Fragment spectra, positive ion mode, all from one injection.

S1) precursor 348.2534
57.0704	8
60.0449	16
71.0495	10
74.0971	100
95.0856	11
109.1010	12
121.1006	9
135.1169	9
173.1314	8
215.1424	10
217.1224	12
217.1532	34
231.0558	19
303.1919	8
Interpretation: The ion is C21H34NO3+. Estimated probability 1.00. RT = 7.0 min.
Peaks:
57.0704 C4H9+
71.0495 C4H7O+
95.0856 C7H11+
109.1010 C8H13+
135.1169 C10H15+
217.1224 C14H17O2+

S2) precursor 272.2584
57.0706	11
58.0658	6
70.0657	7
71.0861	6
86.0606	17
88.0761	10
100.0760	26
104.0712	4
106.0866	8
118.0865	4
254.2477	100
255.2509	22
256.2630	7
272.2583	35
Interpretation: Ion C16H34NO2+, likely [M+H]+ of C16H33NO2; structure open. Estimated probability 0.78. RT = 7.1 min.
Peaks:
57.0706 C4H9+
58.0658 C3H8N+
70.0657 C4H8N+
71.0861 C5H11+
86.0606 C4H8NO+
88.0761 C4H10NO+
100.0760 C5H10NO+
104.0712 C4H10NO2+
106.0866 C4H12NO2+
254.2477 C16H32NO+ (loss of H2O)
272.2583 C16H34NO2+ (precursor)
Possible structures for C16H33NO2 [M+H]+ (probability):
CCCCCCCCCCCCN1CCOC(O)C1 (in silico) (0.11)
none of these (0.89)

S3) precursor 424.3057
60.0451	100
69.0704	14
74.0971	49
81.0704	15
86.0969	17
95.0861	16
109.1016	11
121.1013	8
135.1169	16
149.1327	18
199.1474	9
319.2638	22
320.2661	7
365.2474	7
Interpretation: The ion is C24H42NO5+. Estimated probability 0.91. RT = 7.2 min.
Peaks:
60.0451 C2H6NO+
69.0704 C5H9+
74.0971 C4H12N+
81.0704 C6H9+
86.0969 C5H12N+
95.0861 C7H11+
109.1016 C8H13+
135.1169 C10H15+
149.1327 C11H17+
319.2638 C21H35O2+

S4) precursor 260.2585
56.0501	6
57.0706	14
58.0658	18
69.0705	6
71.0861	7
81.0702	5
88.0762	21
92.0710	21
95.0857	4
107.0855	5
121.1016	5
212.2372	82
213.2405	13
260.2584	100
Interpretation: The ion is C15H34NO2+. Estimated probability 1.00. RT = 7.3 min.
Peaks:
56.0501 C3H6N+
57.0706 C4H9+
58.0658 C3H8N+
69.0705 C5H9+
71.0861 C5H11+
81.0702 C6H9+
88.0762 C4H10NO+
92.0710 C3H10NO2+
95.0857 C7H11+
107.0855 C8H11+
212.2372 C14H30N+ (loss of CH4O2)
260.2584 C15H34NO2+ (precursor)
Possible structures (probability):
N-(2-hydroxyethyl)-N-methyldodecan-1-amine oxide, CCCCCCCCCCCC[N+](C)([O-])CCO as [M+H]+ (0.25)
dodecyl-bis(hydroxymethyl)-methylazanium, CCCCCCCCCCCC[N+](C)(CO)CO as [M]+ (0.17)
none of these (0.58)

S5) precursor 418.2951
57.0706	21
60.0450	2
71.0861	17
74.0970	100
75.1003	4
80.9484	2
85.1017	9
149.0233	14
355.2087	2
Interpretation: The ion is C25H40NO4+. Estimated probability 0.98. RT = 7.4 min.
Peaks:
57.0706 C4H9+
71.0861 C5H11+
74.0970 C4H12N+
85.1017 C6H13+
149.0233 C8H5O3+

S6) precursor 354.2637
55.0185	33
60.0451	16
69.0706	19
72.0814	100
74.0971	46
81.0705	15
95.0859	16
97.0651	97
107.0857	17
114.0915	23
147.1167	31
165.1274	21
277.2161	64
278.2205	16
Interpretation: The ion is C20H36NO4+. Estimated probability 0.98. RT = 7.2 min.
Peaks:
55.0185 C3H3O+
69.0706 C5H9+
81.0705 C6H9+
95.0859 C7H11+
97.0651 C6H9O+
107.0857 C8H11+
147.1167 C11H15+
165.1274 C11H17O+
277.2161 C18H29O2+ (loss of C2H7NO2)

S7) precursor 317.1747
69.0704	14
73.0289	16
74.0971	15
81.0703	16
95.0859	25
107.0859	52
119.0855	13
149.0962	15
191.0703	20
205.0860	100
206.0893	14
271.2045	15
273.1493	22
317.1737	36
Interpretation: Ion C19H25O4+, likely [M+H]+ of C19H24O4; structure open. Estimated probability 0.84. RT = 7.4 min.
Peaks:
69.0704 C5H9+
73.0289 C3H5O2+
81.0703 C6H9+
95.0859 C7H11+
107.0859 C8H11+
119.0855 C9H11+
149.0962 C10H13O+
191.0703 C11H11O3+
205.0860 C12H13O3+
273.1493 C17H21O3+ (loss of C2H4O)
317.1737 C19H25O4+ (precursor)

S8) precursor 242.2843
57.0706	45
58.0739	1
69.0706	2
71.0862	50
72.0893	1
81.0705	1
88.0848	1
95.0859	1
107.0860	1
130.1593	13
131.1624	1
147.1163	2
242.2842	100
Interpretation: The ion is C16H36N+. Class: Organonitrogen compounds. Estimated probability 1.00. RT = 7.5 min.
Peaks:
57.0706 C4H9+
71.0862 C5H11+
130.1593 C8H20N+
242.2842 C16H36N+ (precursor)

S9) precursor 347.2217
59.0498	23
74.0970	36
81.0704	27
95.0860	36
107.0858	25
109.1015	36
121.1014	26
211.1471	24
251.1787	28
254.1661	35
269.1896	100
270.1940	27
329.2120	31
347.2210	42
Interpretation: Ion C21H31O4+, likely [M+H]+ of C21H30O4; structure open. Estimated probability 0.93. RT = 7.3 min.
Peaks:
59.0498 C3H7O+
81.0704 C6H9+
95.0860 C7H11+
107.0858 C8H11+
109.1015 C8H13+
254.1661 C18H22O+•
269.1896 C19H25O+ (loss of C2H6O3)
329.2120 C21H29O3+ (loss of H2O)
347.2210 C21H31O4+ (precursor)

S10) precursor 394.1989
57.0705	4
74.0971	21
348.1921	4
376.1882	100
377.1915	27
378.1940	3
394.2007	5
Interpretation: The ion is C22H29NNaO4+. This ion alone may not settle the call. Estimated probability 0.97. RT = 7.4 min.
Peaks:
74.0971 C4H12N+
376.1882 C22H27NNaO3+ (loss of H2O)
394.2007 C22H29NNaO4+ (precursor)

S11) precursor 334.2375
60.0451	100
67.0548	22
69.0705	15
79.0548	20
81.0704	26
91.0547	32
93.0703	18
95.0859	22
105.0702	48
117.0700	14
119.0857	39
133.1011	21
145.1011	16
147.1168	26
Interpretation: The ion is C20H32NO3+. Estimated probability 1.00. RT = 7.6 min.
Peaks:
60.0451 C2H6NO+
67.0548 C5H7+
69.0705 C5H9+
79.0548 C6H7+
81.0704 C6H9+
91.0547 C7H7+
93.0703 C7H9+
95.0859 C7H11+
105.0702 C8H9+
117.0700 C9H9+
119.0857 C9H11+
145.1011 C11H13+
147.1168 C11H15+

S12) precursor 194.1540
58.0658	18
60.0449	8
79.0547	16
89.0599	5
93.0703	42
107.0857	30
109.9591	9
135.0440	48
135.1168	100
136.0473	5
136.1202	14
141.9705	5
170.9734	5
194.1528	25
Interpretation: The ion is C12H20NO+. Estimated probability 0.99. RT = 7.3 min.
Peaks:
58.0658 C3H8N+
60.0449 C2H6NO+
79.0547 C6H7+
93.0703 C7H9+
107.0857 C8H11+ (loss of C4H9NO)
135.1168 C10H15+ (loss of C2H5NO)
194.1528 C12H20NO+ (precursor)

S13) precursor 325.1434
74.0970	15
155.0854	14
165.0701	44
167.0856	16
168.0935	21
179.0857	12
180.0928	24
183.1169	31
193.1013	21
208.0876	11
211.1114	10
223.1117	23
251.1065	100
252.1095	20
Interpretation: The ion is C20H21O4+. Estimated probability 0.95. RT = 7.8 min.
Peaks:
155.0854 C12H11+
165.0701 C13H9+
167.0856 C13H11+
168.0935 C13H12+•
179.0857 C14H11+
180.0928 C14H12+•
183.1169 C14H15+
193.1013 C15H13+
211.1114 C15H15O+
223.1117 C16H15O+
251.1065 C17H15O2+ (loss of C3H6O2)

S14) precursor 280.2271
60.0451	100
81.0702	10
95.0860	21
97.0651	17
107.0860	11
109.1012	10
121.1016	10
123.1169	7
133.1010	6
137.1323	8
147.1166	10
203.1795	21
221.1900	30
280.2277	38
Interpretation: The ion is C17H30NO2+. Estimated probability 0.99. RT = 7.3 min.
Peaks:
60.0451 C2H6NO+
81.0702 C6H9+
95.0860 C7H11+
97.0651 C6H9O+
107.0860 C8H11+
109.1012 C8H13+
123.1169 C9H15+
137.1323 C10H17+
147.1166 C11H15+
203.1795 C15H23+ (loss of C2H7NO2)
221.1900 C15H25O+ (loss of C2H5NO)
280.2277 C17H30NO2+ (precursor)

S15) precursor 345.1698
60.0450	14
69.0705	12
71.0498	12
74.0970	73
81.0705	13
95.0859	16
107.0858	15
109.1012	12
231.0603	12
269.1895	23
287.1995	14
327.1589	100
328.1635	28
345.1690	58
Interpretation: The ion is C20H25O5+. Estimated probability 0.99. RT = 7.0 min.
Peaks:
69.0705 C5H9+
71.0498 C4H7O+
81.0705 C6H9+
95.0859 C7H11+
107.0858 C8H11+
109.1012 C8H13+
327.1589 C20H23O4+ (loss of H2O)
345.1690 C20H25O5+ (precursor)

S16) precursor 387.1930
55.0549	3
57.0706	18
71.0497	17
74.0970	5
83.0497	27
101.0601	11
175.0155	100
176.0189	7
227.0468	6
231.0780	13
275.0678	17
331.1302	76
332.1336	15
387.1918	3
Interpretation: The ion is C21H32KO4+. This ion alone may not settle the call. Estimated probability 0.94. RT = 7.6 min.
Peaks:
57.0706 C4H9+
71.0497 C4H7O+
83.0497 C5H7O+
101.0601 C5H9O2+
175.0155 C8H8KO2+
227.0468 C12H12KO2+
231.0780 C12H16KO2+
275.0678 C13H16KO4+
387.1918 C21H32KO4+ (precursor)

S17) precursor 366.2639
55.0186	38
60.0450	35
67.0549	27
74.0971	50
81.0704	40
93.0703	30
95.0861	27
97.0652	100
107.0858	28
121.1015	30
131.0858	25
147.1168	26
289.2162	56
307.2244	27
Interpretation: The ion is C21H36NO4+. Estimated probability 1.00. RT = 7.7 min.
Peaks:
55.0186 C3H3O+
60.0450 C2H6NO+
67.0549 C5H7+
74.0971 C4H12N+
81.0704 C6H9+
93.0703 C7H9+
95.0861 C7H11+
97.0652 C6H9O+
107.0858 C8H11+
131.0858 C10H11+
147.1168 C11H15+
289.2162 C19H29O2+ (loss of C2H7NO2)

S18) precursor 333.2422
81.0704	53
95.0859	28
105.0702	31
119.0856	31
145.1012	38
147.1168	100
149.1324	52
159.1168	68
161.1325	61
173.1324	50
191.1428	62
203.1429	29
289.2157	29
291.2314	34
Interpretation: The ion is C21H33O3+. Estimated probability 1.00. RT = 7.2 min.
Peaks:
81.0704 C6H9+
95.0859 C7H11+
105.0702 C8H9+
119.0856 C9H11+
145.1012 C11H13+
147.1168 C11H15+
149.1324 C11H17+
159.1168 C12H15+
161.1325 C12H17+
173.1324 C13H17+
191.1428 C13H19O+
203.1429 C14H19O+

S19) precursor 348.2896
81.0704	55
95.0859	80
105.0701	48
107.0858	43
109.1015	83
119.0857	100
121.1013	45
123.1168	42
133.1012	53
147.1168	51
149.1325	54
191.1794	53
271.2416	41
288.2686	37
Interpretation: The ion is C22H38NO2+. Estimated probability 0.99. RT = 7.7 min.
Peaks:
81.0704 C6H9+
95.0859 C7H11+
105.0701 C8H9+
107.0858 C8H11+
109.1015 C8H13+
119.0857 C9H11+
123.1168 C9H15+
147.1168 C11H15+
149.1325 C11H17+
191.1794 C14H23+
288.2686 C20H34N+ (loss of C2H4O2)

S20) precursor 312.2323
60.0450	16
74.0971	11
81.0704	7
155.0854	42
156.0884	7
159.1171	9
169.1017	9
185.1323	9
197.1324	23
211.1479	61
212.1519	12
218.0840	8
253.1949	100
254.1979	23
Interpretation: The ion is C21H30NO+. Estimated probability 0.94. RT = 7.2 min.
Peaks:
60.0450 C2H6NO+
74.0971 C4H12N+
81.0704 C6H9+
155.0854 C12H11+
159.1171 C12H15+
169.1017 C13H13+
185.1323 C14H17+
197.1324 C15H17+
211.1479 C16H19+
253.1949 C19H25+ (loss of C2H5NO)

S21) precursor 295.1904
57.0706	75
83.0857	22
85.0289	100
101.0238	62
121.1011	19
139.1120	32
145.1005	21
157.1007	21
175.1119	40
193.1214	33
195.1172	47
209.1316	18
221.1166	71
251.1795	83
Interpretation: The ion is C17H27O4+. Estimated probability 0.97. RT = 7.7 min.
Peaks:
57.0706 C4H9+
83.0857 C6H11+
85.0289 C4H5O2+
101.0238 C4H5O3+
139.1120 C9H15O+
157.1007 C12H13+
175.1119 C12H15O+
195.1172 C15H15+

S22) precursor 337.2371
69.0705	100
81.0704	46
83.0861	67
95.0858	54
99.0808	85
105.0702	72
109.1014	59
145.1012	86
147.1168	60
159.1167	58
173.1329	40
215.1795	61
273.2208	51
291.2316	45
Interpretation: The ion is C20H33O4+. Estimated probability 1.00. RT = 7.2 min.
Peaks:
69.0705 C5H9+
81.0704 C6H9+
83.0861 C6H11+
95.0858 C7H11+
99.0808 C6H11O+
105.0702 C8H9+
109.1014 C8H13+
145.1012 C11H13+
147.1168 C11H15+
159.1167 C12H15+
173.1329 C13H17+
215.1795 C16H23+
291.2316 C19H31O2+ (loss of CH2O2)

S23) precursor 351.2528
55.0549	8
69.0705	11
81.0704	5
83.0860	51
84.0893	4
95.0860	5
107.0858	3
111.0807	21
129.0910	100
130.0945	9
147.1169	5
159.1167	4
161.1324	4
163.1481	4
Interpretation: Ion C21H35O4+, likely [M+H]+ of C21H34O4; structure open. Estimated probability 0.92. RT = 7.2 min.
Peaks:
55.0549 C4H7+
69.0705 C5H9+
81.0704 C6H9+
83.0860 C6H11+
95.0860 C7H11+
111.0807 C7H11O+
129.0910 C7H13O2+
147.1169 C11H15+

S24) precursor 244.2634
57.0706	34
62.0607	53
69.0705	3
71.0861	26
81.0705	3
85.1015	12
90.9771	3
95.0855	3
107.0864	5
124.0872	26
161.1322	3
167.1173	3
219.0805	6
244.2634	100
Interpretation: Ion C15H34NO+, likely [M+H]+ of C15H33NO; structure open. Estimated probability 0.95. RT = 7.2 min.
Peaks:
57.0706 C4H9+
62.0607 C2H8NO+
69.0705 C5H9+
71.0861 C5H11+
81.0705 C6H9+
85.1015 C6H13+
95.0855 C7H11+
244.2634 C15H34NO+ (precursor)
Possible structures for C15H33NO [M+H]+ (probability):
2-(tridecan-2-ylamino)ethanol, CCCCCCCCCCCC(C)NCCO (0.15)
none of these (0.85)

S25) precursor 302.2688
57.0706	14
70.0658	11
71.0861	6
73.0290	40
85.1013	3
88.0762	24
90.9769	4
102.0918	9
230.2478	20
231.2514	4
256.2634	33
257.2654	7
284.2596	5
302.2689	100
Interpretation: Ion C17H36NO3+, likely [M+H]+ of C17H35NO3; structure open. Estimated probability 0.73. RT = 7.3 min.
Peaks:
57.0706 C4H9+
70.0658 C4H8N+
71.0861 C5H11+
73.0290 C3H5O2+
85.1013 C6H13+
88.0762 C4H10NO+
102.0918 C5H12NO+
230.2478 C14H32NO+ (loss of C3H4O2)
256.2634 C16H34NO+ (loss of CH2O2)
284.2596 C17H34NO2+ (loss of H2O)
302.2689 C17H36NO3+ (precursor)

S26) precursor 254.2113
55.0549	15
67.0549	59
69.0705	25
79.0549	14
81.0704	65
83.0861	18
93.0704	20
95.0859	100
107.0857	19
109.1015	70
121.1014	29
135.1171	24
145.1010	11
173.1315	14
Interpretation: The ion is C15H28NO2+. Estimated probability 1.00. RT = 7.2 min.
Peaks:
55.0549 C4H7+
67.0549 C5H7+
69.0705 C5H9+
79.0549 C6H7+
81.0704 C6H9+
83.0861 C6H11+
93.0704 C7H9+
95.0859 C7H11+
107.0857 C8H11+
109.1015 C8H13+
135.1171 C10H15+

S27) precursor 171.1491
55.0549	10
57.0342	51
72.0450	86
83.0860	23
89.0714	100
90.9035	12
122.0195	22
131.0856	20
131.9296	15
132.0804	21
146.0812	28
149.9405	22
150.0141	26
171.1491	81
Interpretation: Ion C9H19N2O+, likely [M+H]+ of C9H18N2O; structure open. Estimated probability 0.95. RT = 7.2 min.
Peaks:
55.0549 C4H7+
57.0342 C3H5O+
72.0450 C3H6NO+ (loss of C6H13N)
83.0860 C6H11+ (loss of C3H8N2O)
89.0714 C3H9N2O+ (loss of C6H10)
171.1491 C9H19N2O+ (precursor)

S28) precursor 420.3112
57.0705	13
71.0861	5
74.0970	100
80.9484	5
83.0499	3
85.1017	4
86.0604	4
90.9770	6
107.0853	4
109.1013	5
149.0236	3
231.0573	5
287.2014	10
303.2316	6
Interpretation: The ion is C25H42NO4+. Estimated probability 0.98. RT = 7.5 min.
Peaks:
57.0705 C4H9+
71.0861 C5H11+
74.0970 C4H12N+
86.0604 C4H8NO+
109.1013 C8H13+
287.2014 C19H27O2+
303.2316 C20H31O2+

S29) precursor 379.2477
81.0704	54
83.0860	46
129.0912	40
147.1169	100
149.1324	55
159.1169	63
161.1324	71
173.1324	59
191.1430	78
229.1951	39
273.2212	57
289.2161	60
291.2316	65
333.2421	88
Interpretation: Ion C22H35O5+, likely [M+H]+ of C22H34O5; structure open. Estimated probability 0.96. RT = 7.2 min.
Peaks:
81.0704 C6H9+
83.0860 C6H11+
129.0912 C7H13O2+
147.1169 C11H15+
149.1324 C11H17+
159.1169 C12H15+
161.1324 C12H17+
173.1324 C13H17+
191.1430 C13H19O+
229.1951 C17H25+
273.2212 C19H29O+
289.2161 C19H29O2+ (loss of C3H6O3)
291.2316 C19H31O2+ (loss of C3H4O3)

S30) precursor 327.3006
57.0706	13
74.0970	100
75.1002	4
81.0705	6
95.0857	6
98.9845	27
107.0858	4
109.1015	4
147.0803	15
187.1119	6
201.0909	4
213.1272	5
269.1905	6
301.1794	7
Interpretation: The ion is C19H39N2O2+. Estimated probability 0.99. RT = 7.3 min.
Peaks:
57.0706 C4H9+
74.0970 C4H12N+
81.0705 C6H9+
95.0857 C7H11+
109.1015 C8H13+
147.0803 C10H11O+

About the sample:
Source given for the study: environmental samples
MS platform: Q Exactive HF
Preparation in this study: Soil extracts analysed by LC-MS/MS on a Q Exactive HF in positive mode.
Study design: Non-targeted LC-MS/MS profiling of the soil metabolome from a forest, sampled. The runs are soil samples with blanks and pooled QC; no treatment groups are defined.
Setting: forest
Material: forest soil
Method: positive mode LC-MS/MS, Q Exactive HF
Study: Tuebingen Forest Soil Meta-Metabolome
